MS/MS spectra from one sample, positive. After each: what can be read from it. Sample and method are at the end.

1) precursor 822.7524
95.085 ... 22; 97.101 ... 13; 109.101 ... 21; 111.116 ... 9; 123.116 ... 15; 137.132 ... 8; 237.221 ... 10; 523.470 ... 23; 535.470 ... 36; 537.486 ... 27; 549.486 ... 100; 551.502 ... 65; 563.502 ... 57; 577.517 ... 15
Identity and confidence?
Lipid: TG 48:1 (C51H96O6, [M+NH4]+). Elutes at 1672 s.
Annotated peaks: 577.517 = C37H69O4+; 563.502 = C36H67O4+; 551.502 = C35H67O4+; 549.486 = C35H65O4+; 537.486 = C34H65O4+; 535.470 = C34H63O4+; 523.470 = C33H63O4+; 237.221 = C16H29O+; 137.132 = C10H17+; 123.116 = C9H15+; 111.116 = C8H15+; 109.101 = C8H13+; 97.101 = C7H13+; 95.085 = C7H11+

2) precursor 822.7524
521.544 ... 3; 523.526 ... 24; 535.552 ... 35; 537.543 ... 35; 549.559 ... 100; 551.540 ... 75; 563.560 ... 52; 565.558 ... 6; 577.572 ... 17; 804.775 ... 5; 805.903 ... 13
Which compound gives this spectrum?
The ion is C51H100NO6+. Elutes at 1672 s.
Annotated peaks: 551.540 = C36H71O3+; 549.559 = C37H73O2+

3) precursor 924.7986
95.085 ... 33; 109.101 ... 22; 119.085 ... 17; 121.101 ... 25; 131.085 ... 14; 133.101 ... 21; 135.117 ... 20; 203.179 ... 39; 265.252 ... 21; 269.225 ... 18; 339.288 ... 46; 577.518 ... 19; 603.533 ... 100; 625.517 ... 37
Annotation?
triacylglycerol; TG 56:6; C59H102O6; [M+NH4]+. Elutes at 1673 s.
Annotated peaks: 625.517 = C41H69O4+; 603.533 = C39H71O4+; 577.518 = C37H69O4+; 339.288 = C21H39O3+; 269.225 = C20H29+; 265.252 = C18H33O+; 203.179 = C15H23+; 135.117 = C10H15+; 133.101 = C10H13+; 131.085 = C10H11+; 121.101 = C9H13+; 119.085 = C9H11+; 109.101 = C8H13+; 95.085 = C7H11+

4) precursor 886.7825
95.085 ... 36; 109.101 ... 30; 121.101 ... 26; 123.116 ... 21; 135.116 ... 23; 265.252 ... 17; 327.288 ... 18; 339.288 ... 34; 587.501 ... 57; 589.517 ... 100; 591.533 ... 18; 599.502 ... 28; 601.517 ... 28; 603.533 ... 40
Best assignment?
Lipid: TG 53:4 (C56H100O6, [M+NH4]+). Elutes at 1673 s.
Annotated peaks: 603.533 = C39H71O4+; 601.517 = C39H69O4+; 599.502 = C39H67O4+; 591.533 = C38H71O4+; 589.517 = C38H69O4+; 587.501 = C38H67O4+; 339.288 = C21H39O3+; 327.288 = C20H39O3+; 265.252 = C18H33O+; 135.116 = C10H15+; 123.116 = C9H15+; 121.101 = C9H13+; 109.101 = C8H13+; 95.085 = C7H11+

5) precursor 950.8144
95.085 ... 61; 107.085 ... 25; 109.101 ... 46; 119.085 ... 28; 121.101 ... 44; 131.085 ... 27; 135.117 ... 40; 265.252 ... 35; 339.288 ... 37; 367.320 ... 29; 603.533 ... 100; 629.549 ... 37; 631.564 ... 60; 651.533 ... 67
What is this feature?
Level 3: TG 58:7 | C61H104O6 | [M+NH4]+. Sum composition; the individual chains are not resolved. Elutes at 1677 s.
Annotated peaks: 651.533 = C43H71O4+; 631.564 = C41H75O4+; 629.549 = C41H73O4+; 603.533 = C39H71O4+; 367.320 = C23H43O3+; 339.288 = C21H39O3+; 265.252 = C18H33O+; 135.117 = C10H15+; 131.085 = C10H11+; 121.101 = C9H13+; 119.085 = C9H11+; 109.101 = C8H13+; 107.085 = C8H11+; 95.085 = C7H11+

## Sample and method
Source given for the study: soil microbial community
Acquired on: LTQ Orbitrap Velos Pro
Run details: time: 10 min after wet-up; treatment: rewetting with water to 19% gravimetric water; material: arid grassland soil; method: LC-MS/MS positive mode, reversed-phase lipidomics
Dataset: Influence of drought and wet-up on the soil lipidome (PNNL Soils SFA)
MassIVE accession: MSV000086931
